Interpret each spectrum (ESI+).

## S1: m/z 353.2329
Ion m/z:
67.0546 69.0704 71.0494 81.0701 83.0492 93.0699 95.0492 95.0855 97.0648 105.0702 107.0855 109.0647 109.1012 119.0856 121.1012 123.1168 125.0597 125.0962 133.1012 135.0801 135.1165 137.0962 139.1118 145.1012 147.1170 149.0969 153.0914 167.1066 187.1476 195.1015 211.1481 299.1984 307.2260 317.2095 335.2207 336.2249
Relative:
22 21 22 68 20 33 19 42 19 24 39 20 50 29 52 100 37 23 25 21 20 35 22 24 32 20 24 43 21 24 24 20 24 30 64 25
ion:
[C5H7+] [C5H9+] [C4H7O+] [C6H9+] [C5H7O+] [C7H9+] [C6H7O+] [C7H11+] [C6H9O+] [C8H9+] [C8H11+] [C7H9O+] [C8H13+] [C9H11+] - [C9H15+] [C7H9O2+] [C8H13O+] - [C9H11O+] [C10H15+] [C9H13O+] [C9H15O+] [C11H13+] [C11H15+] [C10H13O+] [C9H13O2+] [C10H15O2+] [C14H19+] [C11H15O3+] - - [C19H31O3+ (CH2O2 lost)] [C20H29O3+ (2 H2O lost)] [C20H31O4+ (H2O lost)] -
ID: Ion formula C20H33O5+; adduct and structure open. Observed at 183 s.

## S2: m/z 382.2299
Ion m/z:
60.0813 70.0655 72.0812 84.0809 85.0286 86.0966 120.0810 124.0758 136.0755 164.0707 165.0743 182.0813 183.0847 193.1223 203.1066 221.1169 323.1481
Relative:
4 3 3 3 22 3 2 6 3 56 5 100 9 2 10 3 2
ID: No annotation. Observed at 159 s.

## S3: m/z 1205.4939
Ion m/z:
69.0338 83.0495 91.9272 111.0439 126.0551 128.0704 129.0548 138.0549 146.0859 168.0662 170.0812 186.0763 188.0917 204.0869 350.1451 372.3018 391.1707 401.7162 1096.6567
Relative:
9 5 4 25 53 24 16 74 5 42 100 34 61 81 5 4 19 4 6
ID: No annotation. Observed at 80 s.

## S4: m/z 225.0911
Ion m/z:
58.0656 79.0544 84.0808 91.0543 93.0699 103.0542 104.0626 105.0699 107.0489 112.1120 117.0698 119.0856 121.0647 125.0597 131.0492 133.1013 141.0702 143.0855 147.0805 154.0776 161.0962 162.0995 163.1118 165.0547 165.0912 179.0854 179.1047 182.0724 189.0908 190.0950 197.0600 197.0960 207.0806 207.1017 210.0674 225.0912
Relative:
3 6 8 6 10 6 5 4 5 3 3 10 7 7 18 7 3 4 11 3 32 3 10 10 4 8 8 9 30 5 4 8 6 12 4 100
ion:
- [C6H7+] - [C7H7+] [C7H9+] [C8H7+] [C8H8+•] [C8H9+] [C7H7O+] - [C9H9+] - [C8H9O+] [C7H9O2+] [C9H7O+ (C6H6O lost)] - [C11H9+ (C4H4O2 lost)] [C11H11+ (C4H2O2 lost)] - - - - - - - [C14H11+ (CH2O2 lost)] - [C13H10O+•] - - [C13H9O2+ (C2H4 lost)] [C14H13O+ (CO lost)] [C15H11O+ (H2O lost)] - [C14H10O2+•] [C15H13O2+ precursor]
ID: Precursor ion composition C15H13O2+; no structure assigned. Observed at 119 s.

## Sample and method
Species: Mus musculus
Instrument: Q Exactive
Study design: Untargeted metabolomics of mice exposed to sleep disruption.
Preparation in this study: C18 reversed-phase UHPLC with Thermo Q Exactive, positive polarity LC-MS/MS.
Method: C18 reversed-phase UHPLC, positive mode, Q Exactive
Strain: C57BL/6N
Treatment: sleep disruption (group not specified)
Title: ONR MouseStudy
